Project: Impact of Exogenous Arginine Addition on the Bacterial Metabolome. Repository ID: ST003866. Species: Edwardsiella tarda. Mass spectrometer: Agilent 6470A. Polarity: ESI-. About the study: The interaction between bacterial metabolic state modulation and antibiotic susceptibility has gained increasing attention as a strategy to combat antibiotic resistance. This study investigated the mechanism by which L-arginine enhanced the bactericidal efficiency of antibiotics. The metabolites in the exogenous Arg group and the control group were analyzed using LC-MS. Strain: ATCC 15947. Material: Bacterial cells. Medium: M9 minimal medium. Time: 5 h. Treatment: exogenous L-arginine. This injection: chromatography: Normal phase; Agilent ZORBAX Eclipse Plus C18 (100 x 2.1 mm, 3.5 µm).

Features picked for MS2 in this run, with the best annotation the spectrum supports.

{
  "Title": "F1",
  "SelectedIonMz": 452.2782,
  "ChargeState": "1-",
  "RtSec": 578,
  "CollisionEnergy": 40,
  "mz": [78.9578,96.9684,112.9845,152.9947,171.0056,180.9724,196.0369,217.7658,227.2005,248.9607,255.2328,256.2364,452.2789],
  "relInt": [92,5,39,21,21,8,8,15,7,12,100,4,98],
  "ann": ["O3P-","H2O4P-","","C3H6O5P-","C3H8O6P-","","C5H11NO5P-","","C14H27O2-","","C16H31O2-","","C21H43NO7P- precursor"]
}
Lipid: LPE 16:0 (C21H44NO7P, [M-H]-).

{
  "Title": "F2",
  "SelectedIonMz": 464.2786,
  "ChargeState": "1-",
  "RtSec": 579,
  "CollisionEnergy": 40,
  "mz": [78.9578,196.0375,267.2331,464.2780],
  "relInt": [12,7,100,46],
  "ann": ["O3P-","C5H11NO5P-","","C22H43NO7P- precursor"]
}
[M-H]- of LPE 17:1, C22H44NO7P (rule-based lipid annotation).

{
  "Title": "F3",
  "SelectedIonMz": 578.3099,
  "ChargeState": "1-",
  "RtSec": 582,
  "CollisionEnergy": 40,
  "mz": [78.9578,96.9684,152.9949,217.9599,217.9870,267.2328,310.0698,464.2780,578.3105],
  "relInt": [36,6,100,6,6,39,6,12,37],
  "ann": ["O3P-","H2O4P-","C3H6O5P-","","","C17H31O2-","","C22H43NO7P-","C27H49NO10P- precursor"]
}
[M-H]- of PS 21:1, C27H50NO10P. (p = 0.95)

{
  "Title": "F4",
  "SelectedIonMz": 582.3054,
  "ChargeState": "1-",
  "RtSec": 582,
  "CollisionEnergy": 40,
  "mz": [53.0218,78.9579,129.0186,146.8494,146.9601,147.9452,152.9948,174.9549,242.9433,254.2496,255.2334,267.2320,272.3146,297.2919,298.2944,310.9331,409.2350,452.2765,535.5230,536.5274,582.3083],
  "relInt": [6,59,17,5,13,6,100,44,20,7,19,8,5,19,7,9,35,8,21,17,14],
  "ann": ["","O3P-","C5H5O4-","","","","C3H6O5P-","","","","","C17H31O2-","","","","","C19H38O7P-","C21H43NO7P-","","",""]
}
Ion formula C26H49NO11P-; adduct and structure open. (p = 0.93)

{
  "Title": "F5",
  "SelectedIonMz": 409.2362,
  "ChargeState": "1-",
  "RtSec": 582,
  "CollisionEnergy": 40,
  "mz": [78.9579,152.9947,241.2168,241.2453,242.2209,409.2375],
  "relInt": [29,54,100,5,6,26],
  "ann": ["O3P-","C3H6O5P-","C15H29O2-","","","C19H38O7P- precursor"]
}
Best ion formula, uncertain: C19H38O7P-. (p = 0.81)

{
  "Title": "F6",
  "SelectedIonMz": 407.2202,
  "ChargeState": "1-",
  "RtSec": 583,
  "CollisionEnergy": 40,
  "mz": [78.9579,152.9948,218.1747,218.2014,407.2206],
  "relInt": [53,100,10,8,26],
  "ann": ["O3P-","C3H6O5P-","","","C19H36O7P- precursor"]
}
[M-H]- of LPA 16:1, C19H37O7P. (p = 0.94)

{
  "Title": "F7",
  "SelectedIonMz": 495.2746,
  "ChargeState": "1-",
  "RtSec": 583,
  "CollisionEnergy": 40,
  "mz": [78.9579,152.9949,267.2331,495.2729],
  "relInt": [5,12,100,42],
  "ann": ["O3P-","C3H6O5P-","","C23H44O9P- precursor"]
}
lysophosphatidylglycerol; LPG 17:1; C23H45O9P; [M-H]-. Double-bond position and branching are not determined.

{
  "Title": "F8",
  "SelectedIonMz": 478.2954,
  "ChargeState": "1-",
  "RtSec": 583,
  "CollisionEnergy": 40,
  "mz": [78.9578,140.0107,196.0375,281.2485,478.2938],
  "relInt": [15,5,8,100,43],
  "ann": ["O3P-","C2H7NO4P-","C5H11NO5P-","C18H33O2-","C23H45NO7P- precursor"]
}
[M-H]- of LPE 18:1, C23H46NO7P (rule-based lipid annotation). The chain is known only by its carbons and double bonds.

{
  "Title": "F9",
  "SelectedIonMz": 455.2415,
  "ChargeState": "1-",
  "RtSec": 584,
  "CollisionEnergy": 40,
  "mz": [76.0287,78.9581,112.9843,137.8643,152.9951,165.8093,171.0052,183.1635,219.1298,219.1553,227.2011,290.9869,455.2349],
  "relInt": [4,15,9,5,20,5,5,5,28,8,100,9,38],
  "ann": ["","O3P-","","","C3H6O5P-","","C3H8O6P-","","","","C14H27O2-","","C20H40O9P- precursor"]
}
Ion formula C20H40O9P-; adduct and structure open. (p = 1.00)

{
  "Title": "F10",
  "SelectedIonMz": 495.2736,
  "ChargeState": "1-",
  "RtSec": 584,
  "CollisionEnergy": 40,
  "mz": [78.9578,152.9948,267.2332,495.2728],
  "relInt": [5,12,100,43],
  "ann": ["O3P-","C3H6O5P-","","C23H44O9P- precursor"]
}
[M-H]- of LPG 17:1, C23H45O9P (rule-based lipid annotation).

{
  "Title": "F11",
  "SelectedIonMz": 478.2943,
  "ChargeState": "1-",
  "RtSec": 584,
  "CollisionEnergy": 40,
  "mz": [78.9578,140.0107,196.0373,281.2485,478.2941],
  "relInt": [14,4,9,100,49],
  "ann": ["O3P-","C2H7NO4P-","C5H11NO5P-","","C23H45NO7P- precursor"]
}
Fragments are those of a lysophosphatidylethanolamine. Mass fits LPE 18:1, C23H46NO7P, as [M-H]-. The chain is known only by its carbons and double bonds.

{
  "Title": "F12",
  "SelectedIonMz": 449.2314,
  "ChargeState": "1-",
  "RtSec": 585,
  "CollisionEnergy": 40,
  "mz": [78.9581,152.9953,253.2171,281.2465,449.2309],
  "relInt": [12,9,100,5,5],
  "ann": ["O3P-","C3H6O5P-","C16H29O2-","C18H33O2-","C21H38O8P- precursor"]
}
Ion formula C21H38O8P-; adduct and structure open. Likely class: Glycerophospholipids. (p = 0.96)

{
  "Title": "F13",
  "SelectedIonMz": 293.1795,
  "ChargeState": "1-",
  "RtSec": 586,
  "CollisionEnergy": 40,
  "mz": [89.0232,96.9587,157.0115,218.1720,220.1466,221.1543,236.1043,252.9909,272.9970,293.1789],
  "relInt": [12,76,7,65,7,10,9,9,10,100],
  "ann": ["C3H5O3-","HO4S-","","","","C14H21O2- (loss of H8O2S)","","","","C14H29O4S- precursor"]
}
Ion C14H29O4S-, likely [M-H]- of C14H30O4S; structure open. Likely class: Organic sulfuric acids and derivatives. (p = 0.95).
Chance of each structure for C14H30O4S [M-H]-: sodium-tetradecyl-sulfate, CCCCC(CC)CCC(CC(C)C)OS(=O)(=O)O 0.46; Myristyl sulfate, CCCCCCCCCCCCCCOS(=O)(=O)O 0.16; tetradecan-2-yl hydrogen sulfate, CCCCCCCCCCCCC(C)OS(=O)(=O)O 0.03; 7-methyltridecyl hydrogen sulfate, CCCCCCC(C)CCCCCCOS(=O)(=O)O 0.03; not listed 0.32

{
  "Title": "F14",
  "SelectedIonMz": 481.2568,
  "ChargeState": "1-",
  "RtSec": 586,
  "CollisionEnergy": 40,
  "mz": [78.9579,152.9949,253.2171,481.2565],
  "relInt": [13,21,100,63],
  "ann": ["O3P-","C3H6O5P-","C16H29O2-","C22H42O9P- precursor"]
}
lysophosphatidylglycerol; LPG 16:1; C22H43O9P; [M-H]-.

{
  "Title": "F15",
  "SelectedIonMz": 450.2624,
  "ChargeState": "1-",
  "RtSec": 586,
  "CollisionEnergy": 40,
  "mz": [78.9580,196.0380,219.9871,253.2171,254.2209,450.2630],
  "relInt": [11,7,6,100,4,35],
  "ann": ["O3P-","","","C16H29O2-","","C21H41NO7P- precursor"]
}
Level 3: LPE 16:1 | C21H42NO7P | [M-H]-. Double-bond position and branching are not determined.

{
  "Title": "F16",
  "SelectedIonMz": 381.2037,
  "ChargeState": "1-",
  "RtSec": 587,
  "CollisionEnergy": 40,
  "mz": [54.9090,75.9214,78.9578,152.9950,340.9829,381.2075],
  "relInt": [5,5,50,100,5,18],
  "ann": ["","","O3P-","C3H6O5P-","",""]
}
[M-H]- of LPA 14:0, C17H35O7P. (p = 0.92)

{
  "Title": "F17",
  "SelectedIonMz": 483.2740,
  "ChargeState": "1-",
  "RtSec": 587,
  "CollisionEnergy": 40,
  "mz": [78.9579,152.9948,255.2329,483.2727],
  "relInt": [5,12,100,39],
  "ann": ["O3P-","C3H6O5P-","","C22H44O9P- precursor"]
}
Lipid: LPG 16:0 (C22H45O9P, [M-H]-).

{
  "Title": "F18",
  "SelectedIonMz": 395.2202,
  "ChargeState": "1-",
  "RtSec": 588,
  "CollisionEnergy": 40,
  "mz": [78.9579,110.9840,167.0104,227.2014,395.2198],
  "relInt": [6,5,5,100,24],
  "ann": ["O3P-","CH4O4P-","C4H8O5P-","C14H27O2-","C18H36O7P- precursor"]
}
Ion C18H36O7P-, likely [M-H]- of C18H37O7P; structure open. (p = 0.98).
Chance of each structure for C18H37O7P [M-H]-: CCCCCCCCCCCCCC(=O)OCC(O)COP(=O)(O)OC (in silico) 0.14; (2-methoxy-3-phosphonooxypropyl) tetradecanoate, CCCCCCCCCCCCCC(=O)OCC(COP(=O)(O)O)OC 0.05; CCCCCCCCCCCCCC(=O)OC(CO)COP(=O)(O)OC (in silico) 0.04; not listed 0.77
